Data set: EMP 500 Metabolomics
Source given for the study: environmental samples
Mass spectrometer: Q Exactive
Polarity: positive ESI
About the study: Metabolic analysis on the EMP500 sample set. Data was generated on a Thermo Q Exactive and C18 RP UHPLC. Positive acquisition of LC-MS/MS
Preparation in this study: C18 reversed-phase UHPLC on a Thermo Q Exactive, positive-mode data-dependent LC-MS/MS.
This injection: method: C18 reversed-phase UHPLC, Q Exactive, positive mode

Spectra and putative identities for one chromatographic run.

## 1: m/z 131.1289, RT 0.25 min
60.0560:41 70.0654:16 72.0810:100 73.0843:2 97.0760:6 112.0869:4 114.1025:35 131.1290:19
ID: Putatively Agmatine (C5H14N4, [M+H]+): N=C(N)NCCCCN. (Organonitrogen compounds).
Assigned peaks: 131.1290 = C5H15N4+ (precursor) | 114.1025 = C5H12N3+ (loss of NH3) | 72.0810 = C4H10N+ (*CCCCN)

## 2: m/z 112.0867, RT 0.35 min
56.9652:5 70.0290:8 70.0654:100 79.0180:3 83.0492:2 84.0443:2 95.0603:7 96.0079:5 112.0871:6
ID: Ion formula C5H10N3+; adduct and structure open. May be an in-source fragment. Estimated probability 0.94.
Assigned peaks: 112.0871 = C5H10N3+ (precursor) | 95.0603 = C5H7N2+ (loss of NH3) | 70.0654 = C4H8N+ (loss of CH2N2)

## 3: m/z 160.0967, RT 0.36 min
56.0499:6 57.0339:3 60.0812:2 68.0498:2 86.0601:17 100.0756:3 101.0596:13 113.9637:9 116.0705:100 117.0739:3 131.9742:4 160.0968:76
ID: Ion C7H14NO3+, likely [M+H]+ of C7H13NO3; structure open. Estimated probability 0.79.
Assigned peaks: 160.0968 = C7H14NO3+ (precursor) | 116.0705 = C5H10NO2+ (loss of C2H4O) | 101.0596 = C5H9O2+ (loss of C2H5NO) | 86.0601 = C4H8NO+ (loss of C3H6O2) | 56.0499 = C3H6N+

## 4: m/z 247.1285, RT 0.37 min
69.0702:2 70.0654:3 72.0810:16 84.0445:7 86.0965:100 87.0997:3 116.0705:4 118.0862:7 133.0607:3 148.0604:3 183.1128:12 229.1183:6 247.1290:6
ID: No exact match. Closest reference: Leu-Glu, CC(C)CC(N)C(=O)NC(CCC(=O)O)C(=O)O ([M+H]+ 261.1445), shifted by -14.0157 (-CH2). That gives C10H18N2O5 ([M+H]+). Suggests one CH2 fewer (demethylated form or lower homolog). The formula is firmer than the structure.
Assigned peaks: 247.1290 = C10H19N2O5+ (precursor) | 229.1183 = C10H17N2O4+ (loss of H2O) | 148.0604 = C5H10NO4+ (loss of C5H9NO) | 133.0607 = C4H9N2O3+ | 118.0862 = C5H12NO2+ | 116.0705 = C5H10NO2+ | 86.0965 = C5H12N+ | 84.0445 = C4H6NO+ | 72.0810 = C4H10N+ | 70.0654 = C4H8N+ | 69.0702 = C5H9+

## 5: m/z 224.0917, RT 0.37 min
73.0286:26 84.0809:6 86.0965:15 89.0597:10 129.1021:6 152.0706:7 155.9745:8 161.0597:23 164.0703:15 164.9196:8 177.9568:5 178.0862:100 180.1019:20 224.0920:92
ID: Ion C11H14NO4+, likely [M+H]+ of C11H13NO4; structure open. Estimated probability 0.93.
Assigned peaks: 224.0920 = C11H14NO4+ (precursor) | 180.1019 = C10H14NO2+ (loss of CO2) | 178.0862 = C10H12NO2+ (loss of CH2O2) | 164.0703 = C9H10NO2+ (loss of C2H4O2) | 161.0597 = C10H9O2+ (loss of CH5NO2) | 152.0706 = C8H10NO2+ (loss of C3H4O2) | 89.0597 = C4H9O2+ | 84.0809 = C5H10N+ | 73.0286 = C3H5O2+
Candidates for C11H13NO4 [M+H]+, with the chance of each: CC1(C(=O)O)NCCc2cc(O)c(O)cc21: 0.44 | CC1NC(C(=O)O)Cc2cc(O)c(O)cc21: 0.14 | none of these: 0.42

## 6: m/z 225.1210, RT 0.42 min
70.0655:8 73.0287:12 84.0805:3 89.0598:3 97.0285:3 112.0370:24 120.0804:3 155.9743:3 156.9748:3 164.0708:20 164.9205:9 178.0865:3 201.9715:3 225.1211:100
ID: Ion C9H18N2NaO3+, likely [M+Na]+ of C9H18N2O3; structure open. Likely class: Carboxylic acids and derivatives. This ion alone may not settle the call. Estimated probability 0.92.
Assigned peaks: 225.1211 = C9H18N2NaO3+ (precursor) | 120.0804 = C8H10N+ | 112.0370 = C3H7NNaO2+ | 97.0285 = C5H5O2+ | 89.0598 = C4H9O2+ | 84.0805 = C5H10N+ | 73.0287 = C3H5O2+ | 70.0655 = C4H8N+

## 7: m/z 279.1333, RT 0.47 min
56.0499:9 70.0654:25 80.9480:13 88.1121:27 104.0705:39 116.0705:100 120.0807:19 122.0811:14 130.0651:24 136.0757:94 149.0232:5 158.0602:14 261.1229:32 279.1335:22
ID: Ion C14H19N2O4+, likely [M+H]+ of C14H18N2O4; structure open. Likely class: Carboxylic acids and derivatives. Estimated probability 0.91.
Assigned peaks: 279.1335 = C14H19N2O4+ (precursor) | 261.1229 = C14H17N2O3+ (loss of H2O) | 158.0602 = C10H8NO+ | 149.0232 = C8H5O3+ | 136.0757 = C8H10NO+ | 130.0651 = C9H8N+ | 122.0811 = C4H12NO3+ | 120.0807 = C8H10N+ | 116.0705 = C5H10NO2+ | 104.0705 = C4H10NO2+ | 88.1121 = C5H14N+ | 70.0654 = C4H8N+ | 56.0499 = C3H6N+
Candidates for C14H18N2O4 [M+H]+, with the chance of each: tyrosyl-proline, NC(Cc1ccc(O)cc1)C(=O)N1CCCC1C(=O)O: 0.30 | none of these: 0.70

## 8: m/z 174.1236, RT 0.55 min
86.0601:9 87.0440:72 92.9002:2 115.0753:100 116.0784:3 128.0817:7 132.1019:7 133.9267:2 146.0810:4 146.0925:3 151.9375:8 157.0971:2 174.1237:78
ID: Ion C7H16N3O2+, likely [M+H]+ of C7H15N3O2; structure open. Likely class: Carboxylic acids and derivatives. Estimated probability 0.99.
Assigned peaks: 174.1237 = C7H16N3O2+ (precursor) | 132.1019 = C6H14NO2+ (loss of CH2N2) | 128.0817 = C5H10N3O+ (loss of C2H6O) | 115.0753 = C6H11O2+ (loss of CH5N3) | 87.0440 = C4H7O2+ (loss of C3H9N3) | 86.0601 = C4H8NO+ (loss of C3H8N2O)
Candidates for C7H15N3O2 [M+H]+, with the chance of each: ethyl 4-(diaminomethylideneamino)butanoate, CCOC(=O)CCCNC(=N)N (in silico): 0.17 | none of these: 0.83

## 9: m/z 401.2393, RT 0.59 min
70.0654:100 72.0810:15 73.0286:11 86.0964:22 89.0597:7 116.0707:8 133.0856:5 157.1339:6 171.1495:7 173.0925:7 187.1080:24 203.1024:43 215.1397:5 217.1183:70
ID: Ion C18H33N4O6+, likely [M+H]+ of C18H32N4O6; structure open. Estimated probability 0.97.
Assigned peaks: 217.1183 = C9H17N2O4+ | 215.1397 = C10H19N2O3+ | 203.1024 = C8H15N2O4+ | 187.1080 = C8H15N2O3+ | 173.0925 = C7H13N2O3+ | 171.1495 = C9H19N2O+ | 157.1339 = C8H17N2O+ | 133.0856 = C6H13O3+ | 116.0707 = C5H10NO2+ | 89.0597 = C4H9O2+ | 86.0964 = C5H12N+ | 73.0286 = C3H5O2+ | 72.0810 = C4H10N+ | 70.0654 = C4H8N+

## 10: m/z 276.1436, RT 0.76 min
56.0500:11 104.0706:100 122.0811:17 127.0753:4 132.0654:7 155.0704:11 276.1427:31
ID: Ion formula probably C12H22NO6+. Estimated probability 0.78.
Assigned peaks: 276.1427 = C12H22NO6+ (precursor) | 155.0704 = C8H11O3+ | 132.0654 = C5H10NO3+ | 127.0753 = C7H11O2+ | 122.0811 = C4H12NO3+ | 104.0706 = C4H10NO2+ | 56.0500 = C3H6N+

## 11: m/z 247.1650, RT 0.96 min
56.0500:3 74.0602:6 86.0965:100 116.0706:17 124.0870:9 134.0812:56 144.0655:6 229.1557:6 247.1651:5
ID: Level 3: related to the [M+H]+ ion of H-Leu-Ile-OH, CCC(C)C(NC(=O)C(N)CC(C)C)C(=O)O, with +O -CH2 (+1.9793 Da). Likely C11H22N2O4, observed as [M+H]+. The link is tentative.
Assigned peaks: 247.1651 = C11H23N2O4+ (precursor) | 134.0812 = C5H12NO3+ | 116.0706 = C5H10NO2+ | 86.0965 = C5H12N+ | 74.0602 = C3H8NO+

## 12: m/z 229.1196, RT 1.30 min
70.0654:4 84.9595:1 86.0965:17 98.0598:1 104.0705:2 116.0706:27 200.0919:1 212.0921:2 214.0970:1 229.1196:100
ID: Ion C10H17N2O4+, likely [M+H]+ of C10H16N2O4; structure open. Likely class: Carboxylic acids and derivatives. Estimated probability 0.94.
Assigned peaks: 229.1196 = C10H17N2O4+ (precursor) | 212.0921 = C10H14NO4+ (loss of NH3) | 200.0919 = C9H14NO4+ (loss of CH3N) | 116.0706 = C5H10NO2+ | 104.0705 = C4H10NO2+ | 86.0965 = C5H12N+ | 70.0654 = C4H8N+
Candidates for C10H16N2O4 [M+H]+, with the chance of each: CC(CC(N)=O)C(=O)N1CCCC1C(=O)O: 0.43 | Hydroxyprolyl-Proline, O=C(O)C1CCCN1C(=O)C1CC(O)CN1: 0.06 | NC(=O)CCCC(=O)N1CCCC1C(=O)O (in silico): 0.04 | 1-[(2S)-2-acetamidopropanoyl]pyrrolidine-2-carboxylic acid, CC(=O)NC(C)C(=O)N1CCCC1C(=O)O: 0.03 | none of these: 0.44

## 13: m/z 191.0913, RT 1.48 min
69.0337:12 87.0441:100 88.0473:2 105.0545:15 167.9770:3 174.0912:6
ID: Ion C8H15O5+, likely [M+H]+ of C8H14O5; structure open. Estimated probability 0.96.
Assigned peaks: 105.0545 = C4H9O3+ (loss of C4H6O2) | 87.0441 = C4H7O2+ | 69.0337 = C4H5O+
Candidates for C8H14O5 [M+H]+, with the chance of each: CC(O)CC(=O)OC(C)CC(=O)O: 0.20 | none of these: 0.80

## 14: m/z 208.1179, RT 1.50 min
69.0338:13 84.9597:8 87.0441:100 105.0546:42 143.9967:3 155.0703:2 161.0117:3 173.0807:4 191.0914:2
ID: Ion C8H18NO5+, likely [M+NH4]+ of C8H14O5; structure open. Estimated probability 0.99.
Assigned peaks: 105.0546 = C4H9O3+ | 87.0441 = C4H7O2+ | 69.0338 = C4H5O+
Candidates for C8H14O5 [M+NH4]+, with the chance of each: CC(O)CC(=O)OC(C)CC(=O)O: 0.18 | 4-hydroxybutanoyl 3-hydroxybutanoate, CC(O)CC(=O)OC(=O)CCCO: 0.03 | none of these: 0.79

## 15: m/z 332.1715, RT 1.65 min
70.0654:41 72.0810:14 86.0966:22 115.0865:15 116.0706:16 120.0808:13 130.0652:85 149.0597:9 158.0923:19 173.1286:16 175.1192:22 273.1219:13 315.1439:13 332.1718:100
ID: Ion C16H22N5O3+, likely [M+H]+ of C16H21N5O3; structure open. Likely class: Carboxylic acids and derivatives. Estimated probability 0.94.
Assigned peaks: 332.1718 = C16H22N5O3+ (precursor) | 315.1439 = C16H19N4O3+ (loss of NH3) | 175.1192 = C6H15N4O2+ | 173.1286 = C8H17N2O2+ | 158.0923 = C6H12N3O2+ | 149.0597 = C9H9O2+ | 130.0652 = C9H8N+ | 120.0808 = C8H10N+ | 116.0706 = C5H10NO2+ | 115.0865 = C5H11N2O+ | 86.0966 = C5H12N+ | 72.0810 = C4H10N+ | 70.0654 = C4H8N+
Candidates for C16H21N5O3 [M+H]+, with the chance of each: N=C(N)NCCCC(NC(=O)Cc1c[nH]c2ccccc12)C(=O)O (in silico): 0.22 | none of these: 0.78

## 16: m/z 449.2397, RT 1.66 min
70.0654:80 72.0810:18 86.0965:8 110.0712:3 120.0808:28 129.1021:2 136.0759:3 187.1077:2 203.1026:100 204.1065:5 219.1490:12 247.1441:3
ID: Ion C22H33N4O6+, likely [M+H]+ of C22H32N4O6; structure open. Likely class: Polypeptides. Estimated probability 0.99.
Assigned peaks: 219.1490 = C13H19N2O+ | 203.1026 = C8H15N2O4+ | 120.0808 = C8H10N+ | 86.0965 = C5H12N+ | 72.0810 = C4H10N+ | 70.0654 = C4H8N+
Candidates for C22H32N4O6 [M+H]+, with the chance of each: CC(C)C(N)C(=O)NC(Cc1ccccc1)C(=O)N1CCCC1C(=O)NC(CO)C(=O)O (in silico): 0.21 | none of these: 0.79

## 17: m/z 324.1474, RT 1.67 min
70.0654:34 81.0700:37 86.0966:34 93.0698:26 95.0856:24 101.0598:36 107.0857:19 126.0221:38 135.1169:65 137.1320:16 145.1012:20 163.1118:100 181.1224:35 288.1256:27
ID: Ion C13H26NO6S+; neutral C13H25NO6S, RDBE 2; structure open.
Assigned peaks: 288.1256 = C13H22NO4S+ (loss of 2 H2O) | 181.1224 = C11H17O2+ | 163.1118 = C11H15O+ | 145.1012 = C11H13+ | 137.1320 = C10H17+ | 135.1169 = C10H15+ | 126.0221 = C2H8NO3S+ | 107.0857 = C8H11+ | 101.0598 = C5H9O2+ | 95.0856 = C7H11+ | 93.0698 = C7H9+ | 86.0966 = C5H12N+ | 81.0700 = C6H9+ | 70.0654 = C4H8N+

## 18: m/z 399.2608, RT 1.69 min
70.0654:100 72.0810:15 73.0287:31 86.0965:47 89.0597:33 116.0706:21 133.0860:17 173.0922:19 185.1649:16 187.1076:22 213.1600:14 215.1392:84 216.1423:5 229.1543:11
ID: Ion C19H35N4O5+, likely [M+H]+ of C19H34N4O5; structure open. Likely class: Polypeptides. Estimated probability 0.90.
Assigned peaks: 229.1543 = C11H21N2O3+ | 215.1392 = C10H19N2O3+ | 213.1600 = C11H21N2O2+ | 187.1076 = C8H15N2O3+ | 185.1649 = C10H21N2O+ | 173.0922 = C7H13N2O3+ | 116.0706 = C5H10NO2+ | 86.0965 = C5H12N+ | 73.0287 = C3H5O2+ | 72.0810 = C4H10N+ | 70.0654 = C4H8N+
Candidates for C19H34N4O5 [M+H]+, with the chance of each: CCC(C)C(NC(=O)C(C)N)C(=O)N1CCCC1C(=O)NC(C(=O)O)C(C)C (in silico): 0.13 | none of these: 0.87

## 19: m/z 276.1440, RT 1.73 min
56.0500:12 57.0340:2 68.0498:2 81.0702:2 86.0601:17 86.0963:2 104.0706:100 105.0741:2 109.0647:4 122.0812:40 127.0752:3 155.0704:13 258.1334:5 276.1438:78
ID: Ion formula probably C12H22NO6+. Estimated probability 0.78.
Assigned peaks: 276.1438 = C12H22NO6+ (precursor) | 258.1334 = C12H20NO5+ (loss of H2O) | 155.0704 = C8H11O3+ | 122.0812 = C4H12NO3+ | 109.0647 = C7H9O+ | 104.0706 = C4H10NO2+ | 86.0601 = C4H8NO+ | 56.0500 = C3H6N+

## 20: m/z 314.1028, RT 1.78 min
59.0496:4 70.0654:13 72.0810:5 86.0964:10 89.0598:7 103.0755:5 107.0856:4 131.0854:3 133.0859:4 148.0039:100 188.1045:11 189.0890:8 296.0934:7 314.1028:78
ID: Ion C12H21NNaO5S+, likely [M+Na]+ of C12H21NO5S; structure open. Estimated probability 0.96.
Assigned peaks: 314.1028 = C12H21NNaO5S+ (precursor) | 296.0934 = C12H19NNaO4S+ (loss of H2O) | 189.0890 = C10H14NaO2+ | 188.1045 = C10H15NNaO+ | 103.0755 = C5H11O2+ | 89.0598 = C4H9O2+ | 86.0964 = C5H12N+ | 72.0810 = C4H10N+ | 70.0654 = C4H8N+
